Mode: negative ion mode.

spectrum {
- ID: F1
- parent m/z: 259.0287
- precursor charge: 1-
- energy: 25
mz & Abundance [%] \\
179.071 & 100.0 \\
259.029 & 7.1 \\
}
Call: Likely formula C10H12O6S ([M-H]-, ion C10H11O6S-). Estimated probability 0.99.
Structure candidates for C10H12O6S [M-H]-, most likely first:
- propyl 4-hydroxybenzoate sulfate, CCCOC(=O)c1ccc(OS(=O)(=O)O)cc1 0.16
- not listed 0.84
Annotated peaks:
- m/z 179.071 C10H11O3- (loss of SO3)
- m/z 259.029 C10H11O6S- precursor

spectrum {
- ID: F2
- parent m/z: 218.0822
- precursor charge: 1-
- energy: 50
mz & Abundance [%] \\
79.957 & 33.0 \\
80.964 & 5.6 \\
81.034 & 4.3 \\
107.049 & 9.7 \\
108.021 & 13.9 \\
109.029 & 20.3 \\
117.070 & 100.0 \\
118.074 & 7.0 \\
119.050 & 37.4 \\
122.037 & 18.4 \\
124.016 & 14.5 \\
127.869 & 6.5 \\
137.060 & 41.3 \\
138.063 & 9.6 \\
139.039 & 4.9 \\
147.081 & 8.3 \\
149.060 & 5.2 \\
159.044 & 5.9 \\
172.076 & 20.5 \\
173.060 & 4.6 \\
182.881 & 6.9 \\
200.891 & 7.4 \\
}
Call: Ion formula probably C12H12NO3-. Estimated probability 0.89.
Annotated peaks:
- m/z 81.034 C5H5O-
- m/z 107.049 C7H7O-
- m/z 108.021 C6H4O2-•
- m/z 109.029 C6H5O2-
- m/z 117.070 C9H9-
- m/z 119.050 C8H7O- (loss of C4H5NO2)
- m/z 122.037 C7H6O2-•
- m/z 124.016 C6H4O3-•
- m/z 137.060 C8H9O2- (loss of C4H3NO)
- m/z 139.039 C7H7O3- (loss of C5H5N)
- m/z 147.081 C10H11O- (loss of C2HNO2)
- m/z 149.060 C9H9O2- (loss of C3H3NO)
- m/z 159.044 C10H7O2- (loss of C2H5NO)
- m/z 172.076 C11H10NO- (loss of CH2O2)
- m/z 173.060 C11H9O2- (loss of CH3NO)

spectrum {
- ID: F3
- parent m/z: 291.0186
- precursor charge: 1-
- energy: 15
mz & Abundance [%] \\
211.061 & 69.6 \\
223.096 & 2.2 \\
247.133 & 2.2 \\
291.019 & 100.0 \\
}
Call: Composition C10H11O8S-; not identified further. Estimated probability 0.91.
Annotated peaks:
- m/z 211.061 C10H11O5- (loss of SO3)
- m/z 291.019 C10H11O8S- precursor

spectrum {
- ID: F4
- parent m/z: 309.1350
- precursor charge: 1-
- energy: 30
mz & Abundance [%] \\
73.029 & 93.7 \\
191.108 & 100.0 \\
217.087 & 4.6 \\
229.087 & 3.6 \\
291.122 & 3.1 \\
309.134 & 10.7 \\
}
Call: Composition C16H21O6-; not identified further. Estimated probability 0.98.
Annotated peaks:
- m/z 73.029 C3H5O2-
- m/z 191.108 C12H15O2-
- m/z 217.087 C13H13O3- (loss of C3H8O3)
- m/z 309.134 C16H21O6- precursor

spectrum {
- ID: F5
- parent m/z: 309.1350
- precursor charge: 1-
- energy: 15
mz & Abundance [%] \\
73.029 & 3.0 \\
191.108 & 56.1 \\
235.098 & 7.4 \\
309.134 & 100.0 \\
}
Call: Composition C16H21O6-; not identified further. Estimated probability 0.98.
Annotated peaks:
- m/z 73.029 C3H5O2-
- m/z 191.108 C12H15O2-
- m/z 235.098 C13H15O4- (loss of C3H6O2)
- m/z 309.134 C16H21O6- precursor

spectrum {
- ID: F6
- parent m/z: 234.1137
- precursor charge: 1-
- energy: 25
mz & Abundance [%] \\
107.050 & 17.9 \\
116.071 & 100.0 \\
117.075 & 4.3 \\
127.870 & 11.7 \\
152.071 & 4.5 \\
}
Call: Likely formula C13H17NO3 ([M-H]-, ion C13H16NO3-). Estimated probability 0.93.
Structure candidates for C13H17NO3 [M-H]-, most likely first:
- phenylacetylvaline, CC(C)C(NC(=O)Cc1ccccc1)C(=O)O 0.42
- not listed 0.58
Annotated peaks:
- m/z 107.050 C7H7O-
- m/z 116.071 C5H10NO2-
- m/z 152.071 C8H10NO2- (loss of C5H6O)

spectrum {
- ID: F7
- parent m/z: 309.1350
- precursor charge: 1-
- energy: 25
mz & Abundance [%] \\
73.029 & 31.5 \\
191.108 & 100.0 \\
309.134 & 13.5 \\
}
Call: Composition C16H21O6-; not identified further. Estimated probability 0.98.
Annotated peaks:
- m/z 73.029 C3H5O2-
- m/z 191.108 C12H15O2-
- m/z 309.134 C16H21O6- precursor

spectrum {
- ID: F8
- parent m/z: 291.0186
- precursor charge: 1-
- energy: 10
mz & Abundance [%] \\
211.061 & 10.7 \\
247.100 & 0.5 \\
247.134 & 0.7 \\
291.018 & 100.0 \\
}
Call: Composition C10H11O8S-; not identified further. Estimated probability 0.91.
Annotated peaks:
- m/z 211.061 C10H11O5- (loss of SO3)
- m/z 291.018 C10H11O8S- precursor

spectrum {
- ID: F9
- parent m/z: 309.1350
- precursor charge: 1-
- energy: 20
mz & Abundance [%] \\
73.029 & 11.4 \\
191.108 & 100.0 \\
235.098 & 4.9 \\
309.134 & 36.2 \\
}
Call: Composition C16H21O6-; not identified further. Estimated probability 0.98.
Annotated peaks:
- m/z 73.029 C3H5O2-
- m/z 191.108 C12H15O2-
- m/z 235.098 C13H15O4- (loss of C3H6O2)
- m/z 309.134 C16H21O6- precursor

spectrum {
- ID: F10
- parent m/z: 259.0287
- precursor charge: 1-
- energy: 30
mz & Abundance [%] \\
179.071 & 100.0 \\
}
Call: Likely formula C10H12O6S ([M-H]-, ion C10H11O6S-). Estimated probability 0.99.
Structure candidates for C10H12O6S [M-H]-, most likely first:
- propyl 4-hydroxybenzoate sulfate, CCCOC(=O)c1ccc(OS(=O)(=O)O)cc1 0.16
- not listed 0.84
Annotated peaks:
- m/z 179.071 C10H11O3- (loss of SO3)

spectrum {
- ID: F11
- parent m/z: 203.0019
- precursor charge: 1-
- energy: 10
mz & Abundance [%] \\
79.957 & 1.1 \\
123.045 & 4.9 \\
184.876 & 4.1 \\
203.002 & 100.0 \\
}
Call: Likely formula C7H8O5S ([M-H]-, ion C7H7O5S-). Estimated probability 1.00.
Annotated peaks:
- m/z 123.045 C7H7O2- (loss of SO3)
- m/z 203.002 C7H7O5S- precursor

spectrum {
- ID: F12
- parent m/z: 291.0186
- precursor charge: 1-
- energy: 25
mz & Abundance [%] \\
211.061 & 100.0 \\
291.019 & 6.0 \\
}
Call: Composition C10H11O8S-; not identified further. Estimated probability 0.91.
Annotated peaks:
- m/z 211.061 C10H11O5- (loss of SO3)
- m/z 291.019 C10H11O8S- precursor

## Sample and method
Source given for the study: Homo sapiens
Study: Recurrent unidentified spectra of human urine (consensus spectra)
